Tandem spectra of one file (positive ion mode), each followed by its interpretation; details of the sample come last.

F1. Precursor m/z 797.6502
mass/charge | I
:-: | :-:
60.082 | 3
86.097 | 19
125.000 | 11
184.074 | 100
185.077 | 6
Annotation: Composition C46H90N2O6P+; not identified further. Elutes at 795 s.
Peak assignments: 184.074 C5H15NO4P+; 125.000 C2H6O4P+; 86.097 C5H12N+

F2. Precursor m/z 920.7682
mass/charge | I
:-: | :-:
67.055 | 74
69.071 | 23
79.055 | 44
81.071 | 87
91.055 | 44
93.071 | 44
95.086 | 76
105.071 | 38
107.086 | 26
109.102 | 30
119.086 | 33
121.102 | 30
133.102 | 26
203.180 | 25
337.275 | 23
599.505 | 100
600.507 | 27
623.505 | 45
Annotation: Composition C59H102NO6+; not identified further. Likely class: Glycerolipids. Elutes at 947 s.
Peak assignments: 623.505 C41H67O4+; 599.505 C39H67O4+; 337.275 C21H37O3+; 203.180 C15H23+; 133.102 C10H13+; 121.102 C9H13+; 119.086 C9H11+; 109.102 C8H13+; 107.086 C8H11+; 105.071 C8H9+; 95.086 C7H11+; 93.071 C7H9+; 91.055 C7H7+; 81.071 C6H9+; 79.055 C6H7+; 69.071 C5H9+; 67.055 C5H7+

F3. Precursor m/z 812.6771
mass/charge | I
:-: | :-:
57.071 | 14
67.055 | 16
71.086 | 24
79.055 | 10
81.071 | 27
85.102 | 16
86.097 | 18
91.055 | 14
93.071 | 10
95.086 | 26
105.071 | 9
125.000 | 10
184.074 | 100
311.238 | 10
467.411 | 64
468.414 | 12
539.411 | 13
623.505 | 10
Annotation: Formula only (level 4): ion C51H90NO6+; adduct uncertain. Elutes at 909 s.
Peak assignments: 623.505 C41H67O4+; 539.411 C35H55O4+; 467.411 C29H55O4+; 311.238 C22H31O+; 105.071 C8H9+; 95.086 C7H11+; 93.071 C7H9+; 91.055 C7H7+; 86.097 C5H12N+; 85.102 C6H13+; 81.071 C6H9+; 79.055 C6H7+; 71.086 C5H11+; 67.055 C5H7+; 57.071 C4H9+

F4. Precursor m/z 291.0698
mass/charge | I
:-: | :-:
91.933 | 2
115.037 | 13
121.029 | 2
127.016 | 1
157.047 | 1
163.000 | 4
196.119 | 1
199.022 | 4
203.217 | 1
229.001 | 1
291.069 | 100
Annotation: Ion C9H16NaO9+, likely [M+Na]+ of C9H16O9; structure open. Elutes at 93 s.
Chance of each structure for C9H16O9 [M+Na]+: 0.09 O=C(O)C1OC(OCC(O)CO)C(O)C(O)C1O (in silico); 0.08 O=C(O)C1OC(OC(CO)CO)C(O)C(O)C1O (in silico); 0.83 other
Peak assignments: 291.069 C9H16NaO9+ precursor; 199.022 C6H8NaO6+; 157.047 C5H10NaO4+; 121.029 C7H5O2+; 115.037 C3H8NaO3+

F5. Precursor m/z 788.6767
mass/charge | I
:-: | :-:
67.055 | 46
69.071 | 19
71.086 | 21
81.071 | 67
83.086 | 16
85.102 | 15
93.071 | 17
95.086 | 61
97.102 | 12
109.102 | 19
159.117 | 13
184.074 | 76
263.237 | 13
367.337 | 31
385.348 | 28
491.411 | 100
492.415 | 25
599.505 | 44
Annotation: [M+NH4]+ of TG 46:4, C49H86O6 (rule-based lipid annotation). Elutes at 906 s.
Peak assignments: 599.505 C39H67O4+; 491.411 C31H55O4+; 385.348 C27H45O+; 367.337 C27H43+; 263.237 C18H31O+; 159.117 C12H15+; 109.102 C8H13+; 97.102 C7H13+; 95.086 C7H11+; 93.071 C7H9+; 85.102 C6H13+; 83.086 C6H11+; 81.071 C6H9+; 71.086 C5H11+; 69.071 C5H9+; 67.055 C5H7+

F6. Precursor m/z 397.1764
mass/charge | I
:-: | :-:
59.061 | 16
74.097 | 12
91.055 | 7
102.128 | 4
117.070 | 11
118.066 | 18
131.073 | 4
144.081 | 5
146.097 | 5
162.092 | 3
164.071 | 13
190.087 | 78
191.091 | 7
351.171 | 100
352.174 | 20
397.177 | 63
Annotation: C22H24N2O5, [M+H]+: Benazeprilat or an isomer (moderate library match). C1(NC(CCc2ccccc2)C(=O)O)CCc2ccccc2N(CC(=O)O)C1=O. Class: Organic acids and derivatives / Carboxylic acids and derivatives. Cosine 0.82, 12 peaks. Elutes at 99 s.
Peak assignments: 397.177 C22H25N2O5+ precursor; 351.171 C21H23N2O3+; 190.087 C11H12NO2+; 164.071 C9H10NO2+; 162.092 C10H12NO+; 146.097 C10H12N+; 144.081 C10H10N+; 118.066 C8H8N+; 117.070 C9H9+; 91.055 C7H7+

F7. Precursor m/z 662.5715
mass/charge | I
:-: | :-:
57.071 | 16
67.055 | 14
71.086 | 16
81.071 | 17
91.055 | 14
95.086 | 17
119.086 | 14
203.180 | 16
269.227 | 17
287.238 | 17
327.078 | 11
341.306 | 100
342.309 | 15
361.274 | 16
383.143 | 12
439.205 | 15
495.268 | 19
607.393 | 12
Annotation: [M+NH4]+ of C41H72O5. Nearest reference: DG 18:0_20:4; the fit is partial. Elutes at 838 s.
Peak assignments: 361.274 C23H37O3+; 341.306 C21H41O3+; 287.238 C20H31O+; 269.227 C20H29+; 203.180 C15H23+; 119.086 C9H11+; 95.086 C7H11+; 91.055 C7H7+

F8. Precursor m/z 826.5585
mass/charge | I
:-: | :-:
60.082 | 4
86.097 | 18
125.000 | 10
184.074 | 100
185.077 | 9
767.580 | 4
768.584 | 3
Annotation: Composition C43H82NNaO10P+; not identified further. Another ion of the same compound would help confirm this. Elutes at 758 s.
Peak assignments: 86.097 C5H12N+

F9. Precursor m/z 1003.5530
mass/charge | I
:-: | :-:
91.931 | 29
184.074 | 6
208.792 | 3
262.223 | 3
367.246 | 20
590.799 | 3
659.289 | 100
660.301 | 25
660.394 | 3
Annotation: Unknown. Elutes at 250 s.

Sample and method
Organism or sample type: Homo sapiens
Instrument: Q-Exactive
Study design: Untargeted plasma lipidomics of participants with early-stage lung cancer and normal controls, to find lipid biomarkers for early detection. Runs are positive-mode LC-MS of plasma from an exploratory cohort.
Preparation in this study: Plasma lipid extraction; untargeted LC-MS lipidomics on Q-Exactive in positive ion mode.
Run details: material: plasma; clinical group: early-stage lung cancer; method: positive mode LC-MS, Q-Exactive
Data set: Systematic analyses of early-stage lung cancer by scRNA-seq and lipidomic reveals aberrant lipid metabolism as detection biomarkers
